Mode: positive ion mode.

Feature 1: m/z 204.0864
strong (>30%): 96.0449 [C5H6NO+] 98.0609 [C5H8NO+] 100.0757 [C5H10NO+] 126.0552 [C6H8NO2+] 138.0546 [C7H8NO2+] 144.0652 [C6H10NO3+]
medium (5-30%): 81.0353 84.0450 [C4H6NO+] 97.0285 [C5H5O2+] 97.0515 102.0919 [C5H12NO+] 108.0463 109.0291 [C6H5O2+] 116.0708 [C5H10NO2+] 126.0925 127.0402 139.0581 158.1277
Assignment: Composition C8H14NO5+; not identified further. Confidence 1.00. Eluted at 0.3 min.

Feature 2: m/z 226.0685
strong (>30%): 142.0856 [C7H12NO2+]
medium (5-30%): 70.0666 84.0451 [C4H6NO+] 96.0450 [C5H6NO+] 105.0336 [C7H5O+] 114.0555 [C5H8NO2+] 167.0757 170.0819 226.0694 [precursor]
weak (<5%): 149.0598
Assignment: Composition C8H13NNaO5+; not identified further. This ion alone may not settle the call. Confidence 0.97. Eluted at 0.3 min.

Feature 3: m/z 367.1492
strong (>30%): 144.0798 [C10H10N+] 156.0802 [C11H10N+] 170.0600 [C11H8NO+] 182.0596 [C12H8NO+] 184.0741 [C9H12O4+•] 188.0705 [C11H10NO2+] 202.0862 [C12H12NO2+] 230.0806 [C13H12NO3+]
medium (5-30%): 130.0646 [C9H8N+] 158.0956 [C11H12N+] 160.0758 [C10H10NO+] 168.0802 [C12H10N+] 212.0694 229.0956 [C13H13N2O2+] 247.1073 [C13H15N2O3+] 258.1122 [C15H16NO3+] 332.1111 [C17H18NO6+] 365.1356
Assignment: Formula C17H22N2O7 ([M+H]+), rings plus double bonds: 8. No structure assigned. Eluted at 0.4 min.

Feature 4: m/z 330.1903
strong (>30%): 149.0589 [C9H9O2+]
medium (5-30%): 85.0287 [C4H5O2+] 95.0851 [C7H11+] 105.0336 [C7H5O+] 123.0800 [C8H11O+] 150.0618 151.0745 [C9H11O2+] 330.1904 [precursor]
weak (<5%): 105.0714
Assignment: Composition C16H28NO6+; not identified further. Confidence 0.91. Eluted at 2.7 min.

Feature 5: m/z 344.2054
strong (>30%): 85.0292 [C4H5O2+] 95.0861 [C7H11+] 105.0336 [C7H5O+] 137.0955 [C9H13O+] 163.0748 [C10H11O2+] 181.0491 [C9H9O4+] 239.1280 [C13H19O4+] 344.2050 [precursor]
medium (5-30%): 95.0490 [C6H7O+] 109.1016 [C8H13+] 119.0844 [C9H11+] 140.0462 144.1008 [C7H14NO2+] 147.0792 164.0794 165.0908 [C10H13O2+] 267.1228 [C14H19O5+] 285.1329 [C14H21O6+]
Assignment: Lipid: CAR 10:2;O2 (C17H29NO6, [M+H]+). Only the carbons, unsaturation and extra oxygens of the chain are known. Eluted at 3.3 min.

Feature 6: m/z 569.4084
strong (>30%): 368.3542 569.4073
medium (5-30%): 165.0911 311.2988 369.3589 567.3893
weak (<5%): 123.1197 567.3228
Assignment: Unknown. Eluted at 8.6 min.

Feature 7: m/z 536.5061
strong (>30%): 262.2523 [C18H32N+] 264.2698 [C18H34N+] 280.2630 [C18H34NO+]
medium (5-30%): 250.2531 [C17H32N+] 252.2697 [C17H34N+] 263.2603 265.2738 281.2699 282.2784 [C18H36NO+] 298.2747 [C18H36NO2+] 336.8070 354.8079 363.7920 379.8047 381.7996 424.7993 426.7981 489.8122
Assignment: Level 3: Cer 34:2;O2 | C34H65NO3 | [M+H]+. Eluted at 9.9 min.

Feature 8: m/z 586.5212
strong (>30%): 264.2691 [C18H34N+] 265.2724
medium (5-30%): 252.2698 [C17H34N+] 282.2791 [C18H36NO+] 558.0191
Assignment: C38H68NO3+; most likely C38H67NO3 as [M+H]+. No structure assigned. Likely class: Sphingolipids. Confidence 0.98. Eluted at 10.4 min.

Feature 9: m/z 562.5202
strong (>30%): 262.2531 [C18H32N+] 264.2695 [C18H34N+]
medium (5-30%): 250.2530 [C17H32N+] 263.2556 265.2723 280.2648 [C18H34NO+] 282.2784 [C18H36NO+] 544.5117 [C36H66NO2+]
weak (<5%): 252.2675 [C17H34N+] 281.2634
Assignment: Lipid: Cer 36:3;O2 (C36H67NO3, [M+H]+). Eluted at 10.4 min.

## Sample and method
Organism: Homo sapiens
Instrument: maXis
Preparation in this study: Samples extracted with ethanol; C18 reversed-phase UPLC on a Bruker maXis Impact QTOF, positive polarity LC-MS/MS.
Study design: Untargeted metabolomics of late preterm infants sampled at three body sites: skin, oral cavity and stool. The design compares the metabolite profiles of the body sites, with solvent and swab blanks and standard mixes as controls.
Material: feces
Method: C18 RP-UPLC maXis Impact positive mode
Clinical group: healthy late preterm infant
MassIVE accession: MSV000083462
